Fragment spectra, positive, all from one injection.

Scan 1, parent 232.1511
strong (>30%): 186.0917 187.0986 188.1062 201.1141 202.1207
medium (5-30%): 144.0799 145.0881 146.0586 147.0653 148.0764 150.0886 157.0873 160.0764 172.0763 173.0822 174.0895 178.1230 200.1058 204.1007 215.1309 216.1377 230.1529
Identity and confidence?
No annotation. Eluted at 7.0 min.

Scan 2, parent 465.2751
strong (>30%): 391.2028 [C24H27N2O3+ (C4H10O lost)] 419.2693 [C27H35N2O2+ (CH2O2 lost)] 420.2736
medium (5-30%): 202.1236 257.1764 389.2216 [C25H29N2O2+ (C3H8O2 lost)] 390.2276 392.2052 404.2461 417.2177 [C26H29N2O3+ (C2H8O lost)] 432.2399 447.2635 [C28H35N2O3+ (H2O lost)] 448.2644
weak (<5%): 216.1342 218.1534 242.1531 375.2010 418.2273 419.2021 421.2744 433.2444 449.2777
Best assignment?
Composition C28H37N2O4+; not identified further. Eluted at 8.0 min.

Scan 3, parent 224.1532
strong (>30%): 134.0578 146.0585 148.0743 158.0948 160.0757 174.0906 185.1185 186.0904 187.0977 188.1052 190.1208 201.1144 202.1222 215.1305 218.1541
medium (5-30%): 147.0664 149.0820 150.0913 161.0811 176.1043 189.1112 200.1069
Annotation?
Unassigned. Eluted at 6.9 min.

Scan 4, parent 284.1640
strong (>30%): 198.0909 [C13H12NO+ (C5H10O lost)] 212.1058 [C14H14NO+ (C4H8O lost)] 226.1218 [C15H16NO+ (C3H6O lost)] 227.1287 242.1529 [C16H20NO+ (C2H2O lost)] 256.1687 [C17H22NO+ (CO lost)] 284.1645 [C18H22NO2+ (precursor)]
medium (5-30%): 135.0429 [C8H7O2+] 148.0747 [C9H10NO+] 176.1040 196.1126 [C14H14N+ (C4H8O2 lost)] 199.0975 200.1085 201.0546 213.1141 214.1223 [C14H16NO+ (C4H6O lost)] 228.1357 [C15H18NO+ (C3H4O lost)] 240.1007 [C15H14NO2+ (C3H8 lost)] 240.1373 [C16H18NO+ (C2H4O lost)] 241.1451 254.1185 [C16H16NO2+ (C2H6 lost)] 269.1411
Best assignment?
Composition C18H22NO2+; not identified further. Eluted at 6.6 min.

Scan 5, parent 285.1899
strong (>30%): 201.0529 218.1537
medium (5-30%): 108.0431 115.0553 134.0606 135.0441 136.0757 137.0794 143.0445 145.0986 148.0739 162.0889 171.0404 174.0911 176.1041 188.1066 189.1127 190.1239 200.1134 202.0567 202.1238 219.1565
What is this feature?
Unknown. Eluted at 7.8 min.

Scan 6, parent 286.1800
strong (>30%): 174.0908 [C11H12NO+] 188.1061 [C12H14NO+ (C6H10O lost)] 202.1221 228.1379 [C15H18NO+ (C3H6O lost)]
medium (5-30%): 159.0674 160.0748 [C10H10NO+] 173.0831 175.0944 187.0997 200.1064 [C13H14NO+ (C5H10O lost)] 201.1127 202.0882 203.1261 214.1221 [C14H16NO+ (C4H8O lost)] 228.1040 229.1407 230.1166 [C14H16NO2+ (C4H8 lost)] 244.1310 [C15H18NO2+ (C3H6 lost)] 244.1678 [C16H22NO+ (C2H2O lost)] 286.1798 [C18H24NO2+ (precursor)]
weak (<5%): 184.0759 [C12H10NO+] 268.1692 [C18H22NO+ (H2O lost)]
Which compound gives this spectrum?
Likely formula C18H23NO2 ([M+H]+, ion C18H24NO2+). Eluted at 6.4 min.

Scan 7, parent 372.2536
strong (>30%): 162.0908 [C10H12NO+] 260.1639 [C16H22NO2+] 286.1797 [C18H24NO2+ (C5H10O lost)] 372.2528 [C23H34NO3+ (precursor)]
medium (5-30%): 113.0956 [C7H13O+] 163.0938 164.1064 [C10H14NO+] 176.0702 [C10H10NO2+] 202.0855 [C12H12NO2+] 204.1009 [C12H14NO2+] 230.1175 [C14H16NO2+] 261.1666 272.2003 [C18H26NO+] 287.1816 300.1960 [C19H26NO2+ (C4H8O lost)]
weak (<5%): 83.0493 [C5H7O+] 134.0600 [C8H8NO+] 231.1211 244.1306 [C15H18NO2+] 273.2032 288.1949 [C18H26NO2+ (C5H8O lost)] 316.1888 [C19H26NO3+ (C4H8 lost)]
Identity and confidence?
Likely formula C23H33NO3 ([M+H]+, ion C23H34NO3+). Eluted at 7.1 min.

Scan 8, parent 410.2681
strong (>30%): 392.2577 [C26H34NO2+ (H2O lost)] 410.2697 [C26H36NO3+ (precursor)]
medium (5-30%): 162.0907 [C10H12NO+] 171.1141 201.1277 [C14H17O+] 202.1224 204.1019 [C12H14NO2+] 218.1165 [C13H16NO2+] 230.1535 [C15H20NO+] 232.1326 [C14H18NO2+] 244.1322 [C15H18NO2+] 245.1857 255.1259 350.2194 360.1976 362.2069 [C24H28NO2+ (C2H8O lost)] 377.2332 378.2031 390.2402 393.2612 394.2643 408.2540
Identity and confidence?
Best ion formula, uncertain: C26H36NO3+. Eluted at 7.4 min.

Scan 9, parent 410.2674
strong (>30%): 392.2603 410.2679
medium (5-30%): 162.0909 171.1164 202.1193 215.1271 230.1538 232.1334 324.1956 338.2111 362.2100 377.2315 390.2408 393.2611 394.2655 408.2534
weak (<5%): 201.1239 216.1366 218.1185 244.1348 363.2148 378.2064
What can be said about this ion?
Unknown. Eluted at 7.4 min.

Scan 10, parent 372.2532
strong (>30%): 109.1008 [C8H13+] 202.1213 218.1524 [C14H20NO+] 372.2517 [C23H34NO3+ (precursor)]
medium (5-30%): 110.1038 118.0491 [C4H8NO3+] 123.1140 127.1120 [C8H15O+] 188.1089 203.1290 219.1553 254.1533 [C17H20NO+] 268.1722 269.1729 270.1494 [C17H20NO2+] 296.2008 [C20H26NO+ (C3H8O2 lost)] 312.2188 328.1907 [C20H26NO3+ (C3H8 lost)] 336.2284 [C23H30NO+ (2 H2O lost)] 354.2444 [C23H32NO2+ (H2O lost)] 355.2421 370.2733
What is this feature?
Best ion formula, uncertain: C23H34NO3+. Eluted at 7.9 min.

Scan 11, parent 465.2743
strong (>30%): 414.2313 429.2543 [C28H33N2O2+ (2 H2O lost)] 430.2570 447.2648 [C28H35N2O3+ (H2O lost)]
medium (5-30%): 202.1228 216.1363 [C14H18NO+] 218.1526 [C14H20NO+] 359.1795 371.1740 385.1905 [C25H25N2O2+ (C3H12O2 lost)] 386.1956 387.2034 [C25H27N2O2+ (C3H10O2 lost)] 399.2090 400.2099 413.2208 [C27H29N2O2+ (CH8O2 lost)] 415.2334 419.2679 [C27H35N2O2+ (CH2O2 lost)] 431.2578 432.2462 445.2459 448.2653 465.2768
Annotation?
Likely formula C28H36N2O4 ([M+H]+, ion C28H37N2O4+). Eluted at 7.2 min.

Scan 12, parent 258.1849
strong (>30%): 214.1222 [C14H16NO+ (C3H8 lost)] 215.1296 228.1379 [C15H18NO+ (C2H6 lost)] 242.1537 [C16H20NO+ (CH4 lost)] 258.1848 [C17H24NO+ (precursor)]
medium (5-30%): 173.0838 174.0906 [C11H12NO+ (C6H12 lost)] 186.0910 [C12H12NO+ (C5H12 lost)] 186.1273 [C13H16N+ (C4H8O lost)] 187.0985 188.1062 [C12H14NO+ (C5H10 lost)] 198.1273 [C14H16N+ (C3H8O lost)] 200.1064 [C13H14NO+ (C4H10 lost)] 201.1132 202.1217 216.1360 [C14H18NO+ (C3H6 lost)] 229.1425 230.1528 [C15H20NO+ (C2H4 lost)] 243.1600
weak (<5%): 146.0952 [C10H12N+] 158.0956 [C11H12N+] 160.1118 [C11H14N+ (C6H10O lost)]
Best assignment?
Composition C17H24NO+; not identified further. Eluted at 7.6 min.

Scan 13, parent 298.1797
strong (>30%): 254.1533 [C17H20NO+ (C2H4O lost)] 268.1326 [C17H18NO2+ (C2H6 lost)] 283.1567 298.1811 [C19H24NO2+ (precursor)]
medium (5-30%): 202.1206 226.1209 [C15H16NO+ (C4H8O lost)] 240.1036 240.1417 255.1580 256.1672 [C17H22NO+ (C2H2O lost)] 269.1362 284.1591
weak (<5%): 119.0864 174.0897 212.1069 225.1135 227.1241 228.1354 [C15H18NO+ (C4H6O lost)] 241.1417 256.1410 281.1411 282.1615
Annotation?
Composition C19H24NO2+; not identified further. Eluted at 6.8 min.

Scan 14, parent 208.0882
strong (>30%): 131.0724 152.0255 [C8H7ClN+ (C4H8 lost)] 158.0957 [C11H12N+ (CH3Cl lost)] 166.0410 [C9H9ClN+ (C3H6 lost)] 173.1190 178.0415 [C10H9ClN+ (C2H6 lost)] 192.0569 [C11H11ClN+ (CH4 lost)] 208.0890 [C12H15ClN+ (precursor)]
medium (5-30%): 117.0563 130.0640 [C9H8N+ (C3H7Cl lost)] 140.0254 [C7H7ClN+ (C5H8 lost)] 143.0716 144.0795 [C10H10N+ (C2H5Cl lost)] 145.0872 154.0226 157.0883 164.0251 [C9H7ClN+ (C3H8 lost)] 172.1101 [C12H14N+ (HCl lost)] 179.0465 180.0398 193.0613 194.0548
Which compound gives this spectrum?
Likely formula C12H14ClN ([M+H]+, ion C12H15ClN+). Eluted at 7.1 min.

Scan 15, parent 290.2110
strong (>30%): 228.1382 [C15H18NO+ (C3H10O lost)] 258.1849 [C17H24NO+ (CH4O lost)]
medium (5-30%): 188.1064 [C12H14NO+] 202.1219 214.1223 215.1297 216.1360 229.1423 230.1533 [C15H20NO+ (C3H8O lost)] 242.1537 [C16H20NO+ (C2H8O lost)] 243.1611 259.1879
weak (<5%): 174.0915 187.0988 197.1205 198.1267 200.1070 201.1144 212.1423 213.1470 217.1416 244.1629
Best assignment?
Likely formula C18H27NO2 ([M+H]+, ion C18H28NO2+). Eluted at 7.6 min.

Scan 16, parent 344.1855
strong (>30%): 344.1853 [C20H26NO4+ (precursor)]
medium (5-30%): 188.1065 [C12H14NO+] 202.1215 217.1448 218.1542 [C14H20NO+] 226.1212 [C15H16NO+] 228.1009 [C14H14NO2+] 239.1282 [C13H19O4+] 240.1371 [C16H18NO+] 241.1102 242.1535 [C16H20NO+] 254.1538 [C17H20NO+ (C3H6O3 lost)] 255.1610 256.1329 [C16H18NO2+ (C4H8O2 lost)] 256.1681 [C17H22NO+ (C3H4O3 lost)] 257.1365 272.1640 [C17H22NO2+ (C3H4O2 lost)] 280.1691 [C19H22NO+ (CH2O2 + H2O lost)] 298.1800 [C19H24NO2+ (CH2O2 lost)] 308.1666 326.1756 [C20H24NO3+ (H2O lost)] 328.1564
What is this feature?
Composition C20H26NO4+; not identified further. Eluted at 6.6 min.

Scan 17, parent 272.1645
strong (>30%): 201.1139 202.1213 230.1533 [C15H20NO+ (C2H2O lost)] 256.1317 [C16H18NO2+ (CH4 lost)] 257.1404
medium (5-30%): 174.0928 186.0909 [C12H12NO+ (C5H10O lost)] 187.0984 188.1083 200.1062 [C13H14NO+ (C4H8O lost)] 212.1058 [C14H14NO+ (C3H8O lost)] 215.1306 216.1363 228.1039 228.1406 230.1139 231.1570 239.1272 254.1539 [C17H20NO+ (H2O lost)] 257.1105 258.1433 272.1647 [C17H22NO2+ (precursor)]
Best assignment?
Composition C17H22NO2+; not identified further. Eluted at 6.7 min.

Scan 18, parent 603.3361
strong (>30%): 423.2714 [C22H40NaO6+] 441.2821 603.3343 [C28H52NaO12+ (precursor)]
medium (5-30%): 185.0409 [C6H10NaO5+] 202.1210 203.0515 [C6H12NaO6+] 207.1394 390.2378 424.2736 442.2843 601.3259
weak (<5%): 193.1227 [C12H17O2+] 443.2854
Annotation?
Likely formula C28H52O12 ([M+Na]+, ion C28H52NaO12+). Eluted at 7.1 min.

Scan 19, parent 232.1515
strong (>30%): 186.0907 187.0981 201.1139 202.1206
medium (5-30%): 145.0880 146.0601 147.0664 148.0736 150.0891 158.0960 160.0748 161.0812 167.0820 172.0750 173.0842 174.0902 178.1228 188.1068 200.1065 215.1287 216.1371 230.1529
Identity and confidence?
No confident match or formula. Eluted at 6.9 min.

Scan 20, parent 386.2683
strong (>30%): 202.1227 230.1530 [C15H20NO+] 386.2675 [C24H36NO3+ (precursor)]
medium (5-30%): 109.1007 [C8H13+] 203.1234 215.1296 216.1372 [C14H18NO+] 217.1485 231.1627 242.1546 [C16H20NO+] 342.2056 [C21H28NO3+ (C3H8 lost)] 368.2579 [C24H34NO2+ (H2O lost)] 370.2397
weak (<5%): 127.1096 174.0926 188.1023 201.1165 233.1495 282.1857 [C19H24NO+] 326.1997 340.2289 384.2133
Best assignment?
Best ion formula, uncertain: C24H36NO3+. Eluted at 7.3 min.

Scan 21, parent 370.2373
strong (>30%): 162.0910 [C10H12NO+] 230.1167 [C14H16NO2+] 286.1801 [C18H24NO2+ (C5H8O lost)] 296.1649 [C19H22NO2+ (C4H10O lost)] 352.2270 [C23H30NO2+ (H2O lost)] 370.2371 [C23H32NO3+ (precursor)]
medium (5-30%): 163.0922 202.0859 [C12H12NO2+] 202.1201 216.1021 [C13H14NO2+] 231.1216 244.1328 [C15H18NO2+] 268.1686 [C18H22NO+] 270.1833 [C18H24NO+] 287.1797 [C22H23+ (CH9NO3 lost)] 288.1960 [C18H26NO2+ (C5H6O lost)] 297.1725 298.1773 [C19H24NO2+ (C4H8O lost)] 300.1951 [C19H26NO2+ (C4H6O lost)] 314.1759 [C19H24NO3+ (C4H8 lost)] 342.2419 [C22H32NO2+ (CO lost)] 353.2292
What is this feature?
Composition C23H32NO3+; not identified further. Eluted at 6.6 min.

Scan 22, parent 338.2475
strong (>30%): 178.1217 [C11H16NO+] 218.1534 [C14H20NO+]
medium (5-30%): 148.0753 [C9H10NO+] 150.0907 [C9H12NO+] 176.1064 [C11H14NO+] 179.1254 219.1594 282.1845 [C19H24NO+ (C4H8 lost)] 338.2477 [C23H32NO+ (precursor)]
weak (<5%): 133.1011 137.0812 138.0895 145.1003 149.0796 159.1160 164.1074 190.1200 204.1391 220.1615 253.1427 254.1527 283.1872
What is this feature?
Likely formula C23H31NO ([M+H]+, ion C23H32NO+). Eluted at 6.2 min.

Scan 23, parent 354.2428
strong (>30%): 137.0829 148.0748 [C9H10NO+] 150.0908 [C9H12NO+] 230.1169 [C14H16NO2+] 354.2430 [C23H32NO2+ (precursor)]
medium (5-30%): 95.0865 [C7H11+] 108.0432 [C6H6NO+] 109.0511 122.0612 123.1189 137.1300 138.0850 149.0804 157.0976 162.0983 188.1081 199.1517 202.1202 218.1165 [C13H16NO2+] 257.1406 336.2313 [C23H30NO+ (H2O lost)] 352.2215
Identity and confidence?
Likely formula C23H31NO2 ([M+H]+, ion C23H32NO2+). Eluted at 8.1 min.

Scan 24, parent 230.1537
strong (>30%): 146.0583 [C9H8NO+ (C6H12 lost)] 160.0752 [C10H10NO+ (C5H10 lost)] 174.0910 [C11H12NO+ (C4H8 lost)] 186.0909 [C12H12NO+ (C3H8 lost)] 187.0983 188.1050 [C12H14NO+ (C3H6 lost)] 200.1060 [C13H14NO+ (C2H6 lost)] 202.1225 214.1207 [C14H16NO+ (CH4 lost)] 215.1311 230.1541 [C15H20NO+ (precursor)]
medium (5-30%): 147.0670 158.0966 [C11H12N+ (C4H8O lost)] 159.0680 171.1044 172.0728 172.1116 [C12H14N+ (C3H6O lost)] 173.0821 173.1198 201.1122 204.1024 228.1388
What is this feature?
Composition C15H20NO+; not identified further. Eluted at 7.5 min.

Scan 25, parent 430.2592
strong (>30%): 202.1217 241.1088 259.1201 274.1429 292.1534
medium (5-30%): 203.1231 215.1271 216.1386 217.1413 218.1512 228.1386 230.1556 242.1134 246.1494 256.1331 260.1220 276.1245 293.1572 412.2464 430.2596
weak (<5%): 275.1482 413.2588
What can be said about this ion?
Unknown. Eluted at 7.4 min.

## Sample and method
Source given for the study: food metagenome
Instrument: maXis
Study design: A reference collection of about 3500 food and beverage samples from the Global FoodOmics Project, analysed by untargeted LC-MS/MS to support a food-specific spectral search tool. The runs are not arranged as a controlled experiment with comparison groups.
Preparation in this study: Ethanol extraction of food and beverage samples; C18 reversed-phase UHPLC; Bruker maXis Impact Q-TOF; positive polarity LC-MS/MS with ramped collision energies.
Extract: ethanol
Material: food and beverage
Method: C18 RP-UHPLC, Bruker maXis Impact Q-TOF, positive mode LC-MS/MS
Dataset: Global Foodomics dataset 3500
Keywords: food
